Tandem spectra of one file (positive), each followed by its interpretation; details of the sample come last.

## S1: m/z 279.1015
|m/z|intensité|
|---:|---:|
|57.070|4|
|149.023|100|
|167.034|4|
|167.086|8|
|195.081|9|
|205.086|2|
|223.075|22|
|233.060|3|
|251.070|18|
The ion is C18H15O3+. Confidence 0.95. tR 1258 s.
Assigned peaks: 149.023 C8H5O3+ | 167.086 C13H11+ | 195.081 C14H11O+ loss of C4H4O2 | 223.075 C15H11O2+ loss of C3H4O | 251.070 C16H11O3+ loss of C2H4

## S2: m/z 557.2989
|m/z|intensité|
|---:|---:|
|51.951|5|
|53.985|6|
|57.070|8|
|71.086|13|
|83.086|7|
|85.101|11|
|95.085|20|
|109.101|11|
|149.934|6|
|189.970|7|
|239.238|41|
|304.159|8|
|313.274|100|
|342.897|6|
C25H49O11S+; most likely C25H48O11S as [M+H]+. No structure assigned. Confidence 0.91. tR 1266 s.
Assigned peaks: 57.070 C4H9+ | 71.086 C5H11+ | 83.086 C6H11+ | 85.101 C6H13+ | 95.085 C7H11+ | 109.101 C8H13+ | 239.238 C16H31O+ | 313.274 C19H37O3+

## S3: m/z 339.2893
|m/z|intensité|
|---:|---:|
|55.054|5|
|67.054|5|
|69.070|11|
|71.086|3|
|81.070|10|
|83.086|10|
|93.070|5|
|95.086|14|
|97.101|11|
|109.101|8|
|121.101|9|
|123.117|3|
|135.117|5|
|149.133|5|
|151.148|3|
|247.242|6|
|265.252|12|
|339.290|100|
C21H39O3+; most likely C21H40O4 as [M+H-H2O]+. No structure assigned. Likely class: Glycerolipids. Confidence 0.96. tR 1280 s.
Assigned peaks: 55.054 C4H7+ | 67.054 C5H7+ | 69.070 C5H9+ | 71.086 C5H11+ | 81.070 C6H9+ | 83.086 C6H11+ | 93.070 C7H9+ | 95.086 C7H11+ | 97.101 C7H13+ | 109.101 C8H13+ | 121.101 C9H13+ | 123.117 C9H15+ | 135.117 C10H15+ | 149.133 C11H17+ | 151.148 C11H19+ | 247.242 C18H31+ loss of C3H8O3 | 265.252 C18H33O+ loss of C3H6O2 | 339.290 precursor

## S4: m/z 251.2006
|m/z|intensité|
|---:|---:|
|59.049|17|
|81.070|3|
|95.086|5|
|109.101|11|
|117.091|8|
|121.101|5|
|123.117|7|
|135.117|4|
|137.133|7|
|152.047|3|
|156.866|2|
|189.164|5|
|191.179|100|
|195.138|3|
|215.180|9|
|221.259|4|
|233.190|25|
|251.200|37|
C16H26O2, seen as [M+H]+. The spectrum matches Sclareolide, CC1(C)CCCC2(C)C1CCC1(C)OC(=O)CC12 (MSI level 2). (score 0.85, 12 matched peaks). tR 1308 s.
Assigned peaks: 81.070 C6H9+ | 95.086 C7H11+ | 109.101 C8H13+ | 121.101 C9H13+ | 123.117 C9H15+ | 135.117 C10H15+ | 137.133 C10H17+ | 189.164 C14H21+ loss of C2H6O2 | 191.179 C14H23+ loss of C2H4O2 | 195.138 C12H19O2+ loss of C4H8 | 215.180 C16H23+ loss of 2 H2O | 233.190 C16H25O+ loss of H2O | 251.200 precursor

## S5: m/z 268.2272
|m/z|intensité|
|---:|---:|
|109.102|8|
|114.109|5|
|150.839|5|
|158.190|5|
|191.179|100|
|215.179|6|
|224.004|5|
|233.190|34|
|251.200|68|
The ion is C16H30NO2+. Confidence 1.00. tR 1309 s.
Assigned peaks: 109.102 C8H13+ | 158.190 C10H24N+ | 191.179 C14H23+ loss of C2H7NO2 | 215.179 C16H23+ loss of 2 H2O + NH3 | 233.190 C16H25O+ loss of H2O + NH3 | 251.200 C16H27O2+ loss of NH3

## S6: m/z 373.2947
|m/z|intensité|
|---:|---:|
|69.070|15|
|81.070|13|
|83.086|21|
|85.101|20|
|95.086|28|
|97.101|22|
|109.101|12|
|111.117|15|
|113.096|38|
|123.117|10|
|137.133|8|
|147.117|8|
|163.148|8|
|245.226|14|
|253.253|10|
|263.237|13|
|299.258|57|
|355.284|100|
The ion is C21H41O5+. Confidence 1.00. tR 1311 s.
Assigned peaks: 69.070 C5H9+ | 81.070 C6H9+ | 83.086 C6H11+ | 85.101 C6H13+ | 95.086 C7H11+ | 97.101 C7H13+ | 109.101 C8H13+ | 111.117 C8H15+ | 113.096 C7H13O+ | 123.117 C9H15+ | 137.133 C10H17+ | 147.117 C11H15+ | 163.148 C12H19+ | 245.226 C18H29+ | 253.253 C17H33O+ | 263.237 C18H31O+ | 299.258 C18H35O3+ loss of C3H6O2 | 355.284 C21H39O4+ loss of H2O

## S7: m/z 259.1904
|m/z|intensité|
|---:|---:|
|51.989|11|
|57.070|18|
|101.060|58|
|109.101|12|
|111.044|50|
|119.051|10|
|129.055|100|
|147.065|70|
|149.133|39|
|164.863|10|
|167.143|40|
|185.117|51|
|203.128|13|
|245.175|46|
[M+H]+ of C14H26O4. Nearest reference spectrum dibutyladipate, CCCCOC(=O)CCCCC(=O)OCCCC; the fit is partial, so an isomer is as likely. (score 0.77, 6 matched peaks). tR 1314 s.
Assigned peaks: 101.060 C5H9O2+ | 111.044 C6H7O2+ | 129.055 C6H9O3+ | 147.065 C6H11O4+ | 185.117 C10H17O3+ loss of C4H10O | 203.128 C10H19O4+ loss of C4H8

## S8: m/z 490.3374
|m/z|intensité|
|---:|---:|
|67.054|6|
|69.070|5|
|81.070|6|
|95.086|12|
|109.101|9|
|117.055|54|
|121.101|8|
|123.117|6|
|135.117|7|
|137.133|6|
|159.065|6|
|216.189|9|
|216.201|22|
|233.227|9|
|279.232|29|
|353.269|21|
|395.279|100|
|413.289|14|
C25H48NO8+; most likely C25H44O8 as [M+NH4]+. No structure assigned. Confidence 0.97. tR 1316 s.
Assigned peaks: 67.054 C5H7+ | 69.070 C5H9+ | 81.070 C6H9+ | 95.086 C7H11+ | 109.101 C8H13+ | 117.055 C5H9O3+ | 121.101 C9H13+ | 123.117 C9H15+ | 135.117 C10H15+ | 137.133 C10H17+ | 159.065 C7H11O4+ | 233.227 C17H29+ | 279.232 C18H31O2+ | 353.269 C21H37O4+ | 395.279 C23H39O5+ loss of C2H9NO3

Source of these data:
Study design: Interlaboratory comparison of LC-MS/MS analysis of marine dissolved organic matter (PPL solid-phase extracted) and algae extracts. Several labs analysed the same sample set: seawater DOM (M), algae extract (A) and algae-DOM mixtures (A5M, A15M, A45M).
Method: laboratory 24
Run type: blank
Title: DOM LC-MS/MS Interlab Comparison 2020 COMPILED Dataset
